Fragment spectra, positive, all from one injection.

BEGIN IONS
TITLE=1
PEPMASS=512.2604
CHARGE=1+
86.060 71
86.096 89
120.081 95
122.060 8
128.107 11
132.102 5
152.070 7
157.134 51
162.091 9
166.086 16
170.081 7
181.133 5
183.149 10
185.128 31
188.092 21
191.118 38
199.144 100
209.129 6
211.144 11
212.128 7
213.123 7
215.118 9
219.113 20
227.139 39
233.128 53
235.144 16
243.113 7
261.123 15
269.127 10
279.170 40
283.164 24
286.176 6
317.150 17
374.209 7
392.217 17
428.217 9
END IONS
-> C24H38N3O9+; most likely C24H37N3O9 as [M+H]+. No structure assigned. Confidence 0.93. Retention time: 157 s.
Peak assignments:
86.060 C4H8NO+
86.096 C5H12N+
120.081 C8H10N+
122.060 C7H8NO+
128.107 C7H14NO+
132.102 C6H14NO2+
152.070 C8H10NO2+
157.134 C8H17N2O+
162.091 C10H12NO+
166.086 C9H12NO2+
170.081 C8H12NO3+
181.133 C10H17N2O+
183.149 C10H19N2O+
185.128 C9H17N2O2+
188.092 C8H14NO4+
191.118 C11H15N2O+
199.144 C10H19N2O2+
209.129 C11H17N2O2+
211.144 C11H19N2O2+
212.128 C11H18NO3+
213.123 C10H17N2O3+
215.118 C13H15N2O+
219.113 C12H15N2O2+
227.139 C11H19N2O3+
233.128 C13H17N2O2+
235.144 C13H19N2O2+
243.113 C14H15N2O2+
261.123 C14H17N2O3+
269.127 C16H17N2O2+
279.170 C15H23N2O3+
283.164 C14H23N2O4+
286.176 C13H24N3O4+
317.150 C17H21N2O4+ (C7H17NO5 lost)
374.209 C20H28N3O4+ (C4H10O5 lost)
392.217 C20H30N3O5+ (C4H8O4 lost)
428.217 C23H30N3O5+ (CH8O4 lost)

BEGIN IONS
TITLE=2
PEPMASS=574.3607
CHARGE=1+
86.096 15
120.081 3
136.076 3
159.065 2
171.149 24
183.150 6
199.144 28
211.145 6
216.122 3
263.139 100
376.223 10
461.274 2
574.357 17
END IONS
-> C30H48N5O6+; most likely C30H47N5O6 as [M+H]+. No structure assigned. Likely class: Polypeptides. Confidence 0.99. Retention time: 187 s.
Peak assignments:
86.096 C5H12N+
171.149 C9H19N2O+
183.150 C10H19N2O+
199.144 C10H19N2O2+
211.145 C11H19N2O2+
263.139 C14H19N2O3+
376.223 C20H30N3O4+ (C10H18N2O2 lost)
574.357 C30H48N5O6+ precursor

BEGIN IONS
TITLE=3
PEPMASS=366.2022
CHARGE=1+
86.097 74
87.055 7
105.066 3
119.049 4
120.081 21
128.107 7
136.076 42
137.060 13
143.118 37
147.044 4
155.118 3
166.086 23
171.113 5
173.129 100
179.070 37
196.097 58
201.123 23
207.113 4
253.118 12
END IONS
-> C18H28N3O5+; most likely C18H27N3O5 as [M+H]+. No structure assigned. Confidence 0.99. Retention time: 148 s.
Peak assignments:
86.097 C5H12N+
87.055 C3H7N2O+
120.081 C8H10N+
128.107 C7H14NO+
136.076 C8H10NO+
137.060 C8H9O2+
143.118 C7H15N2O+
166.086 C9H12NO2+
171.113 C8H15N2O2+ (C10H13NO3 lost)
173.129 C8H17N2O2+ (C10H11NO3 lost)
179.070 C10H11O3+ (C8H17N3O2 lost)
196.097 C10H14NO3+ (C8H14N2O2 lost)
201.123 C9H17N2O3+ (C9H11NO2 lost)
207.113 C11H15N2O2+ (C7H13NO3 lost)
253.118 C12H17N2O4+ (C6H11NO lost)

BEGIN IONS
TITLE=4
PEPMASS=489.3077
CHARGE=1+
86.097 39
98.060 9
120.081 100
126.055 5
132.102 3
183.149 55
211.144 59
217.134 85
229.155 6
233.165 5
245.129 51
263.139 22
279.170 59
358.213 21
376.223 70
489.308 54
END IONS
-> C26H41N4O5+; most likely C26H40N4O5 as [M+H]+. No structure assigned. Confidence 0.99. Retention time: 189 s.
Peak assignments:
86.097 C5H12N+
98.060 C5H8NO+
120.081 C8H10N+
126.055 C6H8NO2+
183.149 C10H19N2O+
211.144 C11H19N2O2+
217.134 C13H17N2O+
229.155 C11H21N2O3+
233.165 C14H21N2O+
245.129 C14H17N2O2+
263.139 C14H19N2O3+
279.170 C15H23N2O3+
358.213 C20H28N3O3+ (C6H13NO2 lost)
376.223 C20H30N3O4+ (C6H11NO lost)
489.308 C26H41N4O5+ precursor

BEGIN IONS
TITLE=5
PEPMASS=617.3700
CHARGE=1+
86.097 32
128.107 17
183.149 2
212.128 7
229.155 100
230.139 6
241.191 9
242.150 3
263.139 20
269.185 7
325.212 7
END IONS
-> Unknown. Retention time: 196 s.

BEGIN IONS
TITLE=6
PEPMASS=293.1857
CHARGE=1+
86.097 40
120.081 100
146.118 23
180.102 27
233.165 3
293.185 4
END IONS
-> C16H25N2O3+; most likely C16H24N2O3 as [M+H]+. No structure assigned. Likely class: Carboxylic acids and derivatives. Confidence 1.00. Retention time: 171 s.
Possible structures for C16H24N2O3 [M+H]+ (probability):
COC(=O)C(CC(C)C)NC(=O)C(N)Cc1ccccc1, p=46%
COC(=O)C(Cc1ccccc1)NC(=O)C(N)CC(C)C, p=7%
CCC(C)C(NC(=O)C(N)Cc1ccccc1)C(=O)OC (in silico), p=3%
something else, p=44%
Peak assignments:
86.097 C5H12N+
120.081 C8H10N+ (C8H15NO3 lost)
146.118 C7H16NO2+ (C9H9NO lost)
180.102 C10H14NO2+ (C6H11NO lost)
293.185 C16H25N2O3+ precursor

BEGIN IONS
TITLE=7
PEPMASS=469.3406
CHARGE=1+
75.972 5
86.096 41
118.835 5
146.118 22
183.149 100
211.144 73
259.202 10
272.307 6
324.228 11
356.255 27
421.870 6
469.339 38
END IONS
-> C24H45N4O5+; most likely C24H44N4O5 as [M+H]+. No structure assigned. Likely class: Polypeptides. Confidence 0.99. Retention time: 205 s.
Possible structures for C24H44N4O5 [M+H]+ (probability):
CCC(C)C(NC(=O)C(CC(C)C)NC(=O)C1CCCN1)C(=O)NC(CC(C)C)C(=O)OC, p=10%
COC(=O)C(CC(C)C)NC(=O)C(CC(C)C)NC(=O)C1CCCN1C(=O)C(N)CC(C)C (in silico), p=9%
something else, p=81%
Peak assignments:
86.096 C5H12N+
146.118 C7H16NO2+
183.149 C10H19N2O+
211.144 C11H19N2O2+
259.202 C13H27N2O3+
272.307 C16H38N3+ (C8H7NO5 lost)
324.228 C17H30N3O3+ (C7H15NO2 lost)
356.255 C18H34N3O4+ (C6H11NO lost)
469.339 C24H45N4O5+ precursor

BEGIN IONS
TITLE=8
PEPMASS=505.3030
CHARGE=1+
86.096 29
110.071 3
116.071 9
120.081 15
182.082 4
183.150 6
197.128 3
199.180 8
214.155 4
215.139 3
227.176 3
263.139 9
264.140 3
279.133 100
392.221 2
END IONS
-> C26H41N4O6+; most likely C26H40N4O6 as [M+H]+. No structure assigned. Likely class: Polypeptides. Confidence 0.99. Retention time: 153 s.
Peak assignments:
86.096 C5H12N+
116.071 C5H10NO2+
120.081 C8H10N+
183.150 C10H19N2O+
199.180 C11H23N2O+
263.139 C14H19N2O3+
279.133 C14H19N2O4+

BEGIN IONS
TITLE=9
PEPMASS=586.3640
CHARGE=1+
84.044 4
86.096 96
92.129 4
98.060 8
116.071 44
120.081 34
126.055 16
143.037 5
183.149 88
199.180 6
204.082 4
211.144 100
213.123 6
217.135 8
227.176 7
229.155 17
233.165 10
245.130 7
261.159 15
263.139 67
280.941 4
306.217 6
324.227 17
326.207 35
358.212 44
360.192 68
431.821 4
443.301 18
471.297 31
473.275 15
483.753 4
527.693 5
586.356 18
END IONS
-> C31H48N5O6+; most likely C31H47N5O6 as [M+H]+. No structure assigned. Likely class: Polypeptides. Confidence 0.98. Retention time: 186 s.
Peak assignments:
86.096 C5H12N+
98.060 C5H8NO+
116.071 C5H10NO2+
120.081 C8H10N+
126.055 C6H8NO2+
183.149 C10H19N2O+
199.180 C11H23N2O+
204.082 C15H10N+
211.144 C11H19N2O2+
213.123 C10H17N2O3+
217.135 C13H17N2O+
227.176 C12H23N2O2+
229.155 C11H21N2O3+
233.165 C14H21N2O+
245.130 C14H17N2O2+
261.159 C15H21N2O2+
263.139 C14H19N2O3+
306.217 C17H28N3O2+
324.227 C17H30N3O3+
326.207 C16H28N3O4+
358.212 C20H28N3O3+
360.192 C19H26N3O4+
443.301 C25H39N4O3+ (C6H9NO3 lost)
471.297 C26H39N4O4+ (C5H9NO2 lost)
473.275 C25H37N4O5+ (C6H11NO lost)
586.356 C31H48N5O6+ precursor

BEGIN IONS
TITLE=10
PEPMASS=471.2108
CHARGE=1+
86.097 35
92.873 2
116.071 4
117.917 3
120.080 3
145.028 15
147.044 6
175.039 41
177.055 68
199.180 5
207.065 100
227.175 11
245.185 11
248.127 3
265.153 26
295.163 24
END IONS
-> C25H31N2O7+; most likely C25H30N2O7 as [M+H]+. No structure assigned. Confidence 0.99. Retention time: 192 s.
Possible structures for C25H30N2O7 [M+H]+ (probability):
COc1cc(C=CC(=O)NCCCCNC(=O)C=Cc2cc(OC)c(O)c(OC)c2)ccc1O (in silico), p=16%
COc1cc(C=CC(=O)N(CCCCN)C(=O)C=Cc2cc(OC)c(O)c(OC)c2)ccc1O (in silico), p=3%
something else, p=81%
Peak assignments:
86.097 C5H12N+
145.028 C9H5O2+
147.044 C9H7O2+
175.039 C10H7O3+
177.055 C10H9O3+
199.180 C11H23N2O+
207.065 C11H11O4+
227.175 C12H23N2O2+
265.153 C14H21N2O3+
295.163 C15H23N2O4+ (C10H8O3 lost)

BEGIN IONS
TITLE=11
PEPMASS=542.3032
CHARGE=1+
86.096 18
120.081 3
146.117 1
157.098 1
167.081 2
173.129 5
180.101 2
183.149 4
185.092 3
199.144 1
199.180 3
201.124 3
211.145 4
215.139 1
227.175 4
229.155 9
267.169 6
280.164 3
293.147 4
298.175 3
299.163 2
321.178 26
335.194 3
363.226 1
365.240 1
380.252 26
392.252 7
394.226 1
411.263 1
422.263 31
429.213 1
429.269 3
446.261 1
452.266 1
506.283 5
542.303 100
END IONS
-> Composition C24H45N3NaO9+; not identified further. Confidence 0.95. Retention time: 177 s.
Peak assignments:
86.096 C5H12N+
120.081 C8H10N+
146.117 C7H16NO2+
167.081 C8H11N2O2+
173.129 C8H17N2O2+
180.101 C10H14NO2+
183.149 C10H19N2O+
185.092 C8H13N2O3+
199.144 C10H19N2O2+
199.180 C11H23N2O+
227.175 C12H23N2O2+
293.147 C13H22N2NaO4+
321.178 C15H26N2NaO4+
335.194 C16H28N2NaO4+
363.226 C18H32N2NaO4+ (C6H13NO5 lost)
380.252 C18H35N3NaO4+ (C6H10O5 lost)
542.303 C24H45N3NaO9+ precursor

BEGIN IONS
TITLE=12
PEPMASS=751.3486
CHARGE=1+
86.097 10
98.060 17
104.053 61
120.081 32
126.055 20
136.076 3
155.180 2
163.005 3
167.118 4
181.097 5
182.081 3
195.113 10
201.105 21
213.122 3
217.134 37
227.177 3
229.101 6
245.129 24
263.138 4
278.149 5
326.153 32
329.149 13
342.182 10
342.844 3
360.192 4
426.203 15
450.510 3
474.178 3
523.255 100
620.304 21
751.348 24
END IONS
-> C38H51N6O8S+; most likely C38H50N6O8S as [M+H]+. No structure assigned. Likely class: Polypeptides. Confidence 0.98. Retention time: 168 s.
Possible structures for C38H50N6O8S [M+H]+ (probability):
CSCCC(N)C(=O)N1CCCC1C(=O)N1CCCC1C(=O)N1CCCC1C(=O)NC(Cc1ccccc1)C(=O)NC(Cc1ccc(O)cc1)C(=O)O (in silico), p=20%
something else, p=80%
Peak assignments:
86.097 C5H12N+
98.060 C5H8NO+
104.053 C4H10NS+
120.081 C8H10N+
126.055 C6H8NO2+
181.097 C9H13N2O2+
195.113 C10H15N2O2+
201.105 C9H17N2OS+
217.134 C13H17N2O+
245.129 C14H17N2O2+
263.138 C14H19N2O3+
278.149 C14H20N3O3+
751.348 C38H51N6O8S+ precursor

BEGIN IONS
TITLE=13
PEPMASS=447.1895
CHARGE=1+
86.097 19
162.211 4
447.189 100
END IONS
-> C24H28N2NaO5+; most likely C24H28N2O5 as [M+Na]+. No structure assigned. Another ion of the same compound would help confirm this. Confidence 0.93. Retention time: 203 s.
Peak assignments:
86.097 C5H12N+
447.189 C24H28N2NaO5+ precursor

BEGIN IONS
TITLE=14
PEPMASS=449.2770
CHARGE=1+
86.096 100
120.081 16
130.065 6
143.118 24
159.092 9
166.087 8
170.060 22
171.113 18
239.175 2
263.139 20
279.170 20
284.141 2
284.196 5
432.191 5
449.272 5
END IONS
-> C23H37N4O5+; most likely C23H36N4O5 as [M+H]+. No structure assigned. Likely class: Polypeptides. Confidence 0.96. Retention time: 185 s.
Peak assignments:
86.096 C5H12N+
120.081 C8H10N+
130.065 C9H8N+
143.118 C7H15N2O+
159.092 C10H11N2+
166.087 C9H12NO2+
170.060 C11H8NO+
171.113 C8H15N2O2+
263.139 C14H19N2O3+ (C9H18N2O2 lost)
279.170 C15H23N2O3+ (C8H14N2O2 lost)
284.196 C14H26N3O3+ (C9H11NO2 lost)
449.272 C23H37N4O5+ precursor

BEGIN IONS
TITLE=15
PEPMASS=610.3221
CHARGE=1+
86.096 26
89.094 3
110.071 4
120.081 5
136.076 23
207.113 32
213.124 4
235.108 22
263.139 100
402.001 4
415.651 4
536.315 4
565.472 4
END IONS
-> C32H44N5O7+; most likely C32H43N5O7 as [M+H]+. No structure assigned. Confidence 0.99. Retention time: 184 s.
Peak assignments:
86.096 C5H12N+
110.071 C5H8N3+
120.081 C8H10N+
136.076 C8H10NO+
207.113 C11H15N2O2+
213.124 C10H17N2O3+
235.108 C12H15N2O3+
263.139 C14H19N2O3+

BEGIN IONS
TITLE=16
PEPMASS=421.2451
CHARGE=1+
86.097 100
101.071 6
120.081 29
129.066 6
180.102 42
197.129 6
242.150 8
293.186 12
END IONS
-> C21H33N4O5+; most likely C21H32N4O5 as [M+H]+. No structure assigned. Likely class: Polypeptides. Confidence 1.00. Retention time: 178 s.
Peak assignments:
86.097 C5H12N+
101.071 C4H9N2O+
120.081 C8H10N+
129.066 C5H9N2O2+
180.102 C10H14NO2+
197.129 C10H17N2O2+
242.150 C11H20N3O3+ (C10H13NO2 lost)
293.186 C16H25N2O3+ (C5H8N2O2 lost)

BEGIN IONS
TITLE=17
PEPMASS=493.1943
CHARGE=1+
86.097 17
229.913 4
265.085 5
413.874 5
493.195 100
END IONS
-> C25H30N2NaO7+; most likely C25H30N2O7 as [M+Na]+. No structure assigned. Another ion of the same compound would help confirm this. Confidence 0.93. Retention time: 192 s.
Peak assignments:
86.097 C5H12N+
493.195 C25H30N2NaO7+ precursor

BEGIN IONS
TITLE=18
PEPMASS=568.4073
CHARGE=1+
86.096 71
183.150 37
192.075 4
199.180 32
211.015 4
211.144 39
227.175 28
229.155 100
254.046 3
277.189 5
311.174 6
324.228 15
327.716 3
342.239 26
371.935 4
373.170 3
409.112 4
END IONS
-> C29H54N5O6+; most likely C29H53N5O6 as [M+H]+. No structure assigned. Confidence 0.91. Retention time: 198 s.
Peak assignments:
86.096 C5H12N+
183.150 C10H19N2O+
199.180 C11H23N2O+
211.144 C11H19N2O2+
227.175 C12H23N2O2+
229.155 C11H21N2O3+
324.228 C17H30N3O3+
342.239 C17H32N3O4+

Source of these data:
Sample origin: Zea mays, Bacillus subtilis
Mass spectrometer: Q-Exactive
Preparation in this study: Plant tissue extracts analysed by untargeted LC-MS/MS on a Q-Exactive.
Run details: material: seed; time: time point T1
Study: Corn Time Laps II
Repository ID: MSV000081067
